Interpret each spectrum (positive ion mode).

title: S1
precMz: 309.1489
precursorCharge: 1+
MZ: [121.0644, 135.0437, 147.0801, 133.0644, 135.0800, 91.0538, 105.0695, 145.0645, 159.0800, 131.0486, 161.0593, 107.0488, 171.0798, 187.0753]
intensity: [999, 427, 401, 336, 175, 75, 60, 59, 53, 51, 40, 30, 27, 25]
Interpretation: Ion C20H21O3+, likely [M+H]+ of C20H20O3; structure open. RT = 8.9 min.
Peak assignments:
- 161.0593 C10H9O2+
- 159.0800 C11H11O+
- 147.0801 C10H11O+
- 145.0645 C10H9O+
- 135.0800 C9H11O+
- 135.0437 C8H7O2+
- 133.0644 C9H9O+
- 131.0486 C9H7O+
- 121.0644 C8H9O+
- 105.0695 C8H9+
- 91.0538 C7H7+

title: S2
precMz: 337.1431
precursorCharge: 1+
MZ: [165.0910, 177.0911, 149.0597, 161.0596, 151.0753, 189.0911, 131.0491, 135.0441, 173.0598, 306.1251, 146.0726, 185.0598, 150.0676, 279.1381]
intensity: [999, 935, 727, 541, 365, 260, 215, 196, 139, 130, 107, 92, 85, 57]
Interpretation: The ion is C21H21O4+. RT = 8.7 min.
Peak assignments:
- 306.1251 C20H18O3+•
- 279.1381 C19H19O2+ (loss of C2H2O2)
- 189.0911 C12H13O2+
- 185.0598 C12H9O2+
- 177.0911 C11H13O2+
- 173.0598 C11H9O2+
- 165.0910 C10H13O2+
- 161.0596 C10H9O2+
- 151.0753 C9H11O2+
- 149.0597 C9H9O2+
- 146.0726 C10H10O+•
- 135.0441 C8H7O2+
- 131.0491 C9H7O+

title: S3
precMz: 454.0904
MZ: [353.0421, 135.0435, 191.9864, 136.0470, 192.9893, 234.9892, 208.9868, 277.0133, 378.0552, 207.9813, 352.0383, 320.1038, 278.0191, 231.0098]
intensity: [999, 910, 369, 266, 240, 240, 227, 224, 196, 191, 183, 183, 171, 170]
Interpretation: Unassigned. RT = 8.6 min

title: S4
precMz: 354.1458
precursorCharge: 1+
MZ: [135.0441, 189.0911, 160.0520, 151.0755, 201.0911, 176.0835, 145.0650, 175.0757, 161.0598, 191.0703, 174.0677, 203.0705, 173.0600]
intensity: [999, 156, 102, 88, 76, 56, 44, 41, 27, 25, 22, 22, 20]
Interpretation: No annotation. RT = 8.7 min

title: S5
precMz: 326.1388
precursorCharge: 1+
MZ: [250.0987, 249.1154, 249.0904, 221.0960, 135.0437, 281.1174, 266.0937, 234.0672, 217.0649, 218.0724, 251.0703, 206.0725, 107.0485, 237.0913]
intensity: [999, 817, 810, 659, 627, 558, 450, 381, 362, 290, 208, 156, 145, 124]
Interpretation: Ion C19H20NO4+, likely [M+H]+ of C19H19NO4; structure open. RT = 8.5 min.
Peak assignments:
- 281.1174 C18H17O3+ (loss of CH3NO)
- 266.0937 C17H14O3+•
- 251.0703 C16H11O3+ (loss of C3H9NO)
- 250.0987 C17H14O2+•
- 249.0904 C17H13O2+ (loss of C2H7NO2)
- 237.0913 C16H13O2+ (loss of C3H7NO2)
- 234.0672 C16H10O2+•
- 221.0960 C16H13O+
- 218.0724 C16H10O+•
- 217.0649 C16H9O+
- 206.0725 C15H10O+•
- 135.0437 C8H7O2+
- 107.0485 C7H7O+

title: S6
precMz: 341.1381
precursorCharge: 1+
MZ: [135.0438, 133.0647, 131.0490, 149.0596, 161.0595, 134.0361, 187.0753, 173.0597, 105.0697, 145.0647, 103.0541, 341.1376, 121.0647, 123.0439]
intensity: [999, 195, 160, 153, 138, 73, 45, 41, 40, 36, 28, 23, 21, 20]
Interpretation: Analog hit: Knemolic acid B | O=C(O)c1c(O)cccc1CCCCCCc1ccc2c(c1)OCO2 | [M+H-H2O]+ | delta +15.9949 | +O. That gives C20H21O5+. Most simply an extra oxygen (hydroxylated or oxidized form), position undetermined. The scaffold is a hypothesis. RT = 8.6 min.
Peak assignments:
- 341.1376 precursor
- 187.0753 C12H11O2+
- 173.0597 C11H9O2+
- 161.0595 C10H9O2+
- 149.0596 C9H9O2+
- 145.0647 C10H9O+
- 135.0438 C8H7O2+
- 133.0647 C9H9O+
- 131.0490 C9H7O+
- 123.0439 C7H7O2+
- 121.0647 C8H9O+
- 105.0697 C8H9+
- 103.0541 C8H7+

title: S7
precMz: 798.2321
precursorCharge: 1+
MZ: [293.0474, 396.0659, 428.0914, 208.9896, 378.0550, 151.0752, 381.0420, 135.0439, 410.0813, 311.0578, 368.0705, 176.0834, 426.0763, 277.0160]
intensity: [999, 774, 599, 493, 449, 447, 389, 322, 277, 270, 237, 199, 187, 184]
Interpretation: No annotation. RT = 8.7 min

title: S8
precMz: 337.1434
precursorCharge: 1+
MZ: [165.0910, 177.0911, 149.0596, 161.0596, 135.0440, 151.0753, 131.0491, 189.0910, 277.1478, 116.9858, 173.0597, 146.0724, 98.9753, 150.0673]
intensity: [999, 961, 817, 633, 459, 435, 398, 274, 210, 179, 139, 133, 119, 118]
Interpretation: The ion is C21H21O4+. RT = 9.2 min.
Peak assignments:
- 189.0910 C12H13O2+
- 177.0911 C11H13O2+
- 173.0597 C11H9O2+
- 165.0910 C10H13O2+
- 161.0596 C10H9O2+
- 151.0753 C9H11O2+
- 150.0673 C9H10O2+•
- 149.0596 C9H9O2+
- 146.0724 C10H10O+•
- 135.0440 C8H7O2+
- 131.0491 C9H7O+

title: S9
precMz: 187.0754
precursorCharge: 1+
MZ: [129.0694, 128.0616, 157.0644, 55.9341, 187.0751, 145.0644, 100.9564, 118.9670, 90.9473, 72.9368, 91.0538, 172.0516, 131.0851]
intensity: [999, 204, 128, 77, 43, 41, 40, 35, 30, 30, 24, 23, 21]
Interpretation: The ion is C12H11O2+. RT = 8.6 min.
Peak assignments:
- 187.0751 precursor
- 157.0644 C11H9O+ (loss of CH2O)
- 145.0644 C10H9O+ (loss of C2H2O)
- 129.0694 C10H9+ (loss of C2H2O2)
- 128.0616 C10H8+•

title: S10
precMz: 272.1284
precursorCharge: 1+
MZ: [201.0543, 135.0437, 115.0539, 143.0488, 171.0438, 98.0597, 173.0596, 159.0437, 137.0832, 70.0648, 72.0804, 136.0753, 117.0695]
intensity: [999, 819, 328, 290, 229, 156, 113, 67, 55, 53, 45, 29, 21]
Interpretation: Piperyline, C16H17NO3, [M+H]+, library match (level 2). SMILES O=C(C=CC=Cc1ccc2c(c1)OCO2)N1CCCC1. Class: Organoheterocyclic compounds > Benzodioxoles. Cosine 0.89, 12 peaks. RT = 8.8 min.
Peak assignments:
- 201.0543 C12H9O3+ from *C(=O)C=CC=Cc1ccc2c(c1)OCO2
- 173.0596 C11H9O2+ from *C=CC=Cc1ccc2c(c1)OCO2
- 171.0438 C11H7O2+
- 159.0437 C10H7O2+
- 143.0488 C10H7O+
- 136.0753 C8H10NO+
- 135.0437 C8H7O2+
- 117.0695 C9H9+
- 115.0539 C9H7+
- 98.0597 C5H8NO+ from *C(=O)N1CCCC1

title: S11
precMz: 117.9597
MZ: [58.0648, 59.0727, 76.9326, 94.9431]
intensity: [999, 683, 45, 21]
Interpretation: Unassigned. RT = 8.4 min

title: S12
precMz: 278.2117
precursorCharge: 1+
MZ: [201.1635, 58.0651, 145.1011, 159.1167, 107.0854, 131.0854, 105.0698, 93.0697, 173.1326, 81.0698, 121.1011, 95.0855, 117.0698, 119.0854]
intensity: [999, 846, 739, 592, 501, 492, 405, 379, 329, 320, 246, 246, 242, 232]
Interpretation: The ion is C17H28NO2+. RT = 8.7 min.
Peak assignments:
- 201.1635 C15H21+ (loss of C2H7NO2)
- 173.1326 C13H17+
- 159.1167 C12H15+
- 145.1011 C11H13+
- 131.0854 C10H11+
- 121.1011 C9H13+
- 119.0854 C9H11+
- 117.0698 C9H9+
- 107.0854 C8H11+
- 105.0698 C8H9+
- 95.0855 C7H11+
- 93.0697 C7H9+
- 81.0698 C6H9+
- 58.0651 C3H8N+

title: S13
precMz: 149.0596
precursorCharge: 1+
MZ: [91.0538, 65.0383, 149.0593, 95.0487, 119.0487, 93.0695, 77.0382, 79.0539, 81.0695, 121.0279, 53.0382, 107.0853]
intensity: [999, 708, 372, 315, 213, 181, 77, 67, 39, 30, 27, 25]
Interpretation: The ion is C9H9O2+. RT = 9.3 min.
Peak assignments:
- 149.0593 precursor
- 119.0487 C8H7O+ (loss of CH2O)
- 95.0487 C6H7O+ (loss of C3H2O)
- 93.0695 C7H9+ (loss of C2O2)
- 91.0538 C7H7+ (loss of C2H2O2)
- 79.0539 C6H7+ (loss of C3H2O2)
- 77.0382 C6H5+ (loss of C3H4O2)
- 65.0383 C5H5+ (loss of C4H4O2)

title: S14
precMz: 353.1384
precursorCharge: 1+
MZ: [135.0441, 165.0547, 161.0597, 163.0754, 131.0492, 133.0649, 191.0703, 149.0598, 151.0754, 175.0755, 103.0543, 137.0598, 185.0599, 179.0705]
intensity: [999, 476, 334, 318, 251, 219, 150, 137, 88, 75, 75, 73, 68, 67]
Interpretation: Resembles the [M+H-H2O]+ spectrum of Knemolic acid B (O=C(O)c1c(O)cccc1CCCCCCc1ccc2c(c1)OCO2, m/z 325.1434); the precursor differs by +CO. Ion formula C21H21O5+. Treat the relationship as a lead only. RT = 8.5 min.
Peak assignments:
- 191.0703 C11H11O3+
- 185.0599 C12H9O2+
- 175.0755 C11H11O2+
- 165.0547 C9H9O3+
- 163.0754 C10H11O2+
- 161.0597 C10H9O2+
- 149.0598 C9H9O2+
- 137.0598 C8H9O2+
- 135.0441 C8H7O2+
- 133.0649 C9H9O+
- 131.0492 C9H7O+
- 103.0543 C8H7+

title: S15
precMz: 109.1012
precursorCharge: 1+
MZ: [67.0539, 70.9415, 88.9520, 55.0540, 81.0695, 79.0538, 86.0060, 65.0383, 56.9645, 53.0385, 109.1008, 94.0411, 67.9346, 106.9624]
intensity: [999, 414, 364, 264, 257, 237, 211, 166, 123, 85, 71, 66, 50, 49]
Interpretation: The ion is C8H13+. RT = 8.8 min.
Peak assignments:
- 109.1008 precursor
- 81.0695 C6H9+ (loss of C2H4)
- 79.0538 C6H7+ (loss of C2H6)
- 67.0539 C5H7+ (loss of C3H6)
- 65.0383 C5H5+ (loss of C3H8)
- 55.0540 C4H7+ (loss of C4H6)
- 53.0385 C4H5+ (loss of C4H8)

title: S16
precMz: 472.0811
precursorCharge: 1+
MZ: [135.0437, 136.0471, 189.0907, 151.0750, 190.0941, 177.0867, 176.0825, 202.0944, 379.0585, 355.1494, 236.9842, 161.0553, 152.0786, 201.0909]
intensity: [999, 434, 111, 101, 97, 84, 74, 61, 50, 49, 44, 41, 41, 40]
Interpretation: Not annotated. RT = 8.7 min

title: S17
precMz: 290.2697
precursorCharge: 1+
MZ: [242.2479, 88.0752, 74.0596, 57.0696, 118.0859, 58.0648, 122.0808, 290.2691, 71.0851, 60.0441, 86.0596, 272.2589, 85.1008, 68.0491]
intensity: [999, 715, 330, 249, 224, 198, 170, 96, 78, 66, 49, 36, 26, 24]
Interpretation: The ion is C16H36NO3+. Likely class: Organonitrogen compounds. RT = 9.1 min.
Peak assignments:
- 290.2691 precursor
- 242.2479 C15H32NO+ (loss of CH4O2)
- 122.0808 C4H12NO3+
- 118.0859 C5H12NO2+
- 88.0752 C4H10NO+
- 86.0596 C4H8NO+
- 74.0596 C3H8NO+
- 71.0851 C5H11+
- 60.0441 C2H6NO+
- 58.0648 C3H8N+
- 57.0696 C4H9+

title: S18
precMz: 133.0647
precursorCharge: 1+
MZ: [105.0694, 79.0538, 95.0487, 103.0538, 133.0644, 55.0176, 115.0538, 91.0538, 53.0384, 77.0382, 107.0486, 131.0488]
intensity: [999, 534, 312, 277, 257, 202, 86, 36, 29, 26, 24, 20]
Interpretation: The ion is C9H9O+. RT = 8.6 min.
Peak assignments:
- 133.0644 precursor
- 115.0538 C9H7+ (loss of H2O)
- 105.0694 C8H9+ (loss of CO)
- 103.0538 C8H7+ (loss of CH2O)
- 95.0487 C6H7O+ (loss of C3H2)
- 79.0538 C6H7+ (loss of C3H2O)
- 55.0176 C3H3O+ (loss of C6H6)

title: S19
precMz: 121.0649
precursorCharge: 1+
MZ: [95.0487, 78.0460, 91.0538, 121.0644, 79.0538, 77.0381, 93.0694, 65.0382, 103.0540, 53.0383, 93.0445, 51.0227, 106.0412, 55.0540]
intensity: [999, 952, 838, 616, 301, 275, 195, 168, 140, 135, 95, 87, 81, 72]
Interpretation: The ion is C8H9O+. RT = 8.9 min.
Peak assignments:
- 121.0644 precursor
- 103.0540 C8H7+ (loss of H2O)
- 95.0487 C6H7O+ (loss of C2H2)
- 93.0694 C7H9+ (loss of CO)
- 91.0538 C7H7+ (loss of CH2O)
- 79.0538 C6H7+ (loss of C2H2O)
- 78.0460 C6H6+•
- 77.0381 C6H5+ (loss of C2H4O)
- 65.0382 C5H5+ (loss of C3H4O)
- 55.0540 C4H7+ (loss of C4H2O)
- 53.0383 C4H5+ (loss of C4H4O)
- 51.0227 C4H3+ (loss of C4H6O)

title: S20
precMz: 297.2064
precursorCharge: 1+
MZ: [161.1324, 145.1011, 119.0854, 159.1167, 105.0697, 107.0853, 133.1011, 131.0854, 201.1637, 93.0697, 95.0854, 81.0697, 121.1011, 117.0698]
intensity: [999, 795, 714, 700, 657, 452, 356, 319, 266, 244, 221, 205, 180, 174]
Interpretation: Ion formula probably C17H29O4+. RT = 8.8 min.
Peak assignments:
- 201.1637 C15H21+ (loss of C2H8O4)
- 161.1324 C12H17+
- 159.1167 C12H15+
- 145.1011 C11H13+
- 133.1011 C10H13+
- 131.0854 C10H11+
- 121.1011 C9H13+
- 119.0854 C9H11+
- 117.0698 C9H9+
- 107.0853 C8H11+
- 105.0697 C8H9+
- 95.0854 C7H11+
- 93.0697 C7H9+
- 81.0697 C6H9+

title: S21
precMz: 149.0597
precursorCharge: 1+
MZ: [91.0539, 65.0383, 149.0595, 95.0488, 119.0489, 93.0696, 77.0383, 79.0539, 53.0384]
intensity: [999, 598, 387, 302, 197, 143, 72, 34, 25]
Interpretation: The ion is C9H9O2+. RT = 8.7 min.
Peak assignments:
- 149.0595 precursor
- 119.0489 C8H7O+ (loss of CH2O)
- 95.0488 C6H7O+ (loss of C3H2O)
- 93.0696 C7H9+ (loss of C2O2)
- 91.0539 C7H7+ (loss of C2H2O2)
- 77.0383 C6H5+ (loss of C3H4O2)
- 65.0383 C5H5+ (loss of C4H4O2)

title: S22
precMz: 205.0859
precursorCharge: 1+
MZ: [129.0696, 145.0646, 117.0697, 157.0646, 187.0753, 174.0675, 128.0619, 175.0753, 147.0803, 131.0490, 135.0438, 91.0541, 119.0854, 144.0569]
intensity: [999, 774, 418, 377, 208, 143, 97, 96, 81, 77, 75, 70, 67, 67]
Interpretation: Level 3: related to the [M+H-H2O]+ ion of 1-[3-hydroxy-2-(2-hydroxypropan-2-yl)-2,3-dihydro-1-benzofuran-5-yl]ethanone, CC(=O)c1ccc2c(c1)C(O)C(C(C)(C)O)O2, with -CH2 (-14.0157 Da). Ion formula C12H13O3+. The link is tentative. RT = 8.7 min.
Peak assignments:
- 187.0753 C12H11O2+ (loss of H2O)
- 175.0753 C11H11O2+ (loss of CH2O)
- 174.0675 C11H10O2+•
- 157.0646 C11H9O+ (loss of CH4O2)
- 145.0646 C10H9O+ (loss of C2H4O2)
- 135.0438 C8H7O2+ (loss of C4H6O)
- 129.0696 C10H9+ (loss of C2H4O3)
- 119.0854 C9H11+ (loss of C3H2O3)
- 117.0697 C9H9+ (loss of C3H4O3)
- 91.0541 C7H7+

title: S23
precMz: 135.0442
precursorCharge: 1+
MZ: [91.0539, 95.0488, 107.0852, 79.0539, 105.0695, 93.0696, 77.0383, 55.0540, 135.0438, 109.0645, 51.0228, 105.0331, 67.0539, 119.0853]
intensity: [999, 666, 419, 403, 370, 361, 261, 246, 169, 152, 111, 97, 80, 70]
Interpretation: The ion is C8H7O2+. RT = 9.2 min.
Peak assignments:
- 135.0438 precursor
- 105.0331 C7H5O+ (loss of CH2O)
- 91.0539 C7H7+ (loss of CO2)
- 79.0539 C6H7+ (loss of C2O2)
- 77.0383 C6H5+ (loss of C2H2O2)
- 51.0228 C4H3+ (loss of C4H4O2)
Candidates, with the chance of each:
- 2-(hydroxymethyl)benzoic acid, O=C(O)c1ccccc1CO as [M+H-H2O]+: 6%
- Phthalide, O=C1OCc2ccccc21 as [M+H]+: 5%
- none of these: 89%

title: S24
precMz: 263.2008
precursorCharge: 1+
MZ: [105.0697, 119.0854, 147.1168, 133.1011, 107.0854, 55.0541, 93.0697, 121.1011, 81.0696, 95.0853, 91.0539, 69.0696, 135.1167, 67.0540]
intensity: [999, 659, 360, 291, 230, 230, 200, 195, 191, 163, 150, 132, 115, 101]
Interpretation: The ion is C17H27O2+. Likely class: Prenol lipids. RT = 9.2 min.
Peak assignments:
- 147.1168 C11H15+
- 135.1167 C10H15+
- 133.1011 C10H13+
- 121.1011 C9H13+
- 119.0854 C9H11+
- 107.0854 C8H11+
- 105.0697 C8H9+
- 95.0853 C7H11+
- 93.0697 C7H9+
- 91.0539 C7H7+
- 81.0696 C6H9+
- 69.0696 C5H9+
- 67.0540 C5H7+
- 55.0541 C4H7+

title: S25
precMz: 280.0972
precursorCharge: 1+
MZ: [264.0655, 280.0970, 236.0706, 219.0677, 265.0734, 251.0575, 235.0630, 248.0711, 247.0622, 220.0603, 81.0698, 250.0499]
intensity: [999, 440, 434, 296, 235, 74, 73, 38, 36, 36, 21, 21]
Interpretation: Ion C17H14NO3+, likely [M+H]+ of C17H13NO3; structure open. RT = 9.2 min.
Peak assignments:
- 280.0970 precursor
- 265.0734 C16H11NO3+•
- 264.0655 C16H10NO3+ (loss of CH4)
- 236.0706 C15H10NO2+ (loss of C2H4O)
- 219.0677 C15H9NO+•
Candidates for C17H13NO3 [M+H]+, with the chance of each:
- Aristolactam BII, COc1cc2c3c(cc4ccccc4c3c1OC)N=C2O: 22%
- COc1cc2ccnc3c2c(c1OC)-c1cc(O)ccc1-3: 7%
- COc1cc2ccnc3c2c(c1OC)-c1c(O)cccc1-3: 4%
- none of these: 67%

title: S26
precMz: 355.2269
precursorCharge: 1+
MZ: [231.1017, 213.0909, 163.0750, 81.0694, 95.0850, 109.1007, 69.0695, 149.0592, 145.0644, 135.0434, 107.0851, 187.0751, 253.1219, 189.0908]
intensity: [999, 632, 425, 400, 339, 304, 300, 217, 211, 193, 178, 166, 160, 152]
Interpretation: The ion is C23H31O3+. RT = 8.4 min.
Peak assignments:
- 253.1219 C17H17O2+
- 231.1017 C14H15O3+
- 213.0909 C14H13O2+
- 189.0908 C12H13O2+
- 187.0751 C12H11O2+
- 163.0750 C10H11O2+
- 149.0592 C9H9O2+
- 145.0644 C10H9O+
- 135.0434 C8H7O2+
- 109.1007 C8H13+
- 107.0851 C8H11+
- 95.0850 C7H11+
- 81.0694 C6H9+
- 69.0695 C5H9+

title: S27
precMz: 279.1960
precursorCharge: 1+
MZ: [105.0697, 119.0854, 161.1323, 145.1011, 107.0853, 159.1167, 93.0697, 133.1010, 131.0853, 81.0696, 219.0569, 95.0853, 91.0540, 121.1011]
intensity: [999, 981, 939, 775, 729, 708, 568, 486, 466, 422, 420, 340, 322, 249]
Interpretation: The ion is C17H27O3+. RT = 8.9 min.
Peak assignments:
- 161.1323 C12H17+
- 159.1167 C12H15+
- 145.1011 C11H13+
- 133.1010 C10H13+
- 131.0853 C10H11+
- 121.1011 C9H13+
- 119.0854 C9H11+
- 107.0853 C8H11+
- 105.0697 C8H9+
- 95.0853 C7H11+
- 93.0697 C7H9+
- 91.0540 C7H7+
- 81.0696 C6H9+

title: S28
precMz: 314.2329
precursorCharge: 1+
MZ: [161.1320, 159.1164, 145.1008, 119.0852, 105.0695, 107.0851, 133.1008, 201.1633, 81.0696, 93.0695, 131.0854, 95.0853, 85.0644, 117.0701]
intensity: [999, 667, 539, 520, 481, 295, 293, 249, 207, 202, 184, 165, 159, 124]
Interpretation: Ion C17H32NO4+, likely [M+NH4]+ of C17H28O4; structure open. RT = 8.9 min.
Peak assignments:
- 201.1633 C15H21+
- 161.1320 C12H17+
- 159.1164 C12H15+
- 145.1008 C11H13+
- 133.1008 C10H13+
- 131.0854 C10H11+
- 119.0852 C9H11+
- 117.0701 C9H9+
- 107.0851 C8H11+
- 105.0695 C8H9+
- 95.0853 C7H11+
- 93.0695 C7H9+
- 85.0644 C5H9O+
- 81.0696 C6H9+

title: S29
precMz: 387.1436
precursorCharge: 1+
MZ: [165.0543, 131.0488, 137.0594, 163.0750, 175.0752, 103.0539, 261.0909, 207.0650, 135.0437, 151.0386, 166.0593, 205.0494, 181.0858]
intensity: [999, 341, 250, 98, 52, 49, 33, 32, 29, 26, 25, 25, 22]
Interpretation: Ion C21H23O7+, likely [M+H]+ of C21H22O7; structure open. Likely class: Furanoid lignans. RT = 8.6 min.
Peak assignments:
- 175.0752 C11H11O2+
- 165.0543 C9H9O3+
- 163.0750 C10H11O2+
- 137.0594 C8H9O2+
- 131.0488 C9H7O+
- 103.0539 C8H7+
Candidates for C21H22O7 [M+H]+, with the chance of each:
- COc1cc(CC2COC(=O)C2Cc2cc(OC)c3c(c2)OCO3)ccc1O (in silico): 20%
- none of these: 80%

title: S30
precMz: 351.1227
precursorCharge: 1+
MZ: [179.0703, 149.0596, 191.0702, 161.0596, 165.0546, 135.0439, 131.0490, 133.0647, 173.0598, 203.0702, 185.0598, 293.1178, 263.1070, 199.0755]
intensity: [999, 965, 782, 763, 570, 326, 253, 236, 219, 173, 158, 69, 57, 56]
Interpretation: The ion is C21H19O5+. RT = 9.2 min.
Peak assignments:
- 263.1070 C18H15O2+ (loss of C3H4O3)
- 203.0702 C12H11O3+
- 199.0755 C13H11O2+
- 191.0702 C11H11O3+
- 185.0598 C12H9O2+
- 179.0703 C10H11O3+
- 173.0598 C11H9O2+
- 165.0546 C9H9O3+
- 161.0596 C10H9O2+
- 149.0596 C9H9O2+
- 135.0439 C8H7O2+
- 133.0647 C9H9O+
- 131.0490 C9H7O+

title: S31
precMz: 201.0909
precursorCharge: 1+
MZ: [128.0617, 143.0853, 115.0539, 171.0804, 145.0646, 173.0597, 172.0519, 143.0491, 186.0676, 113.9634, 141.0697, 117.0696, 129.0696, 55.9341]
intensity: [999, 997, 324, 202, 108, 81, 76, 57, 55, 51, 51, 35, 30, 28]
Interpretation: The ion is C13H13O2+. RT = 8.6 min.
Peak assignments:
- 173.0597 C11H9O2+ (loss of C2H4)
- 171.0804 C12H11O+ (loss of CH2O)
- 145.0646 C10H9O+ (loss of C3H4O)
- 143.0853 C11H11+ (loss of C2H2O2)
- 143.0491 C10H7O+ (loss of C3H6O)
- 141.0697 C11H9+ (loss of C2H4O2)
- 128.0617 C10H8+•
- 115.0539 C9H7+ (loss of C4H6O2)

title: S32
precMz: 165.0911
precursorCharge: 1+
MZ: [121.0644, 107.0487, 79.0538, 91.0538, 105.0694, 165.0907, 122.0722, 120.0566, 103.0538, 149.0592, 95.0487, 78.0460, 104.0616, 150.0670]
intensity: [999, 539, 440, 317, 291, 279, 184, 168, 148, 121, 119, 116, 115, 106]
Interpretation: The ion is C10H13O2+. RT = 8.7 min.
Peak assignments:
- 165.0907 precursor
- 150.0670 C9H10O2+•
- 149.0592 C9H9O2+ (loss of CH4)
- 122.0722 C8H10O+•
- 121.0644 C8H9O+ (loss of C2H4O)
- 120.0566 C8H8O+•
- 107.0487 C7H7O+ (loss of C3H6O)
- 105.0694 C8H9+ (loss of C2H4O2)
- 104.0616 C8H8+•
- 103.0538 C8H7+ (loss of C2H6O2)
- 95.0487 C6H7O+ (loss of C4H6O)
- 91.0538 C7H7+ (loss of C3H6O2)
- 79.0538 C6H7+ (loss of C4H6O2)
- 78.0460 C6H6+•

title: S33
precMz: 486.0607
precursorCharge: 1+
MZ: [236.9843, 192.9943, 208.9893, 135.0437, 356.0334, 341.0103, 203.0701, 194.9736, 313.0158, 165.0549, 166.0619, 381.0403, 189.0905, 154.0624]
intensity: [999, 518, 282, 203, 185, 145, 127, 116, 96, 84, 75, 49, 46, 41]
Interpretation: Unassigned. RT = 8.6 min

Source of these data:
Sample origin: Piper nigrum
Preparation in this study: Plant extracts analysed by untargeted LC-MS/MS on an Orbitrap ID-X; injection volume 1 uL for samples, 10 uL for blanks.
This injection: method: Orbitrap ID-X, LC-MS/MS
Title: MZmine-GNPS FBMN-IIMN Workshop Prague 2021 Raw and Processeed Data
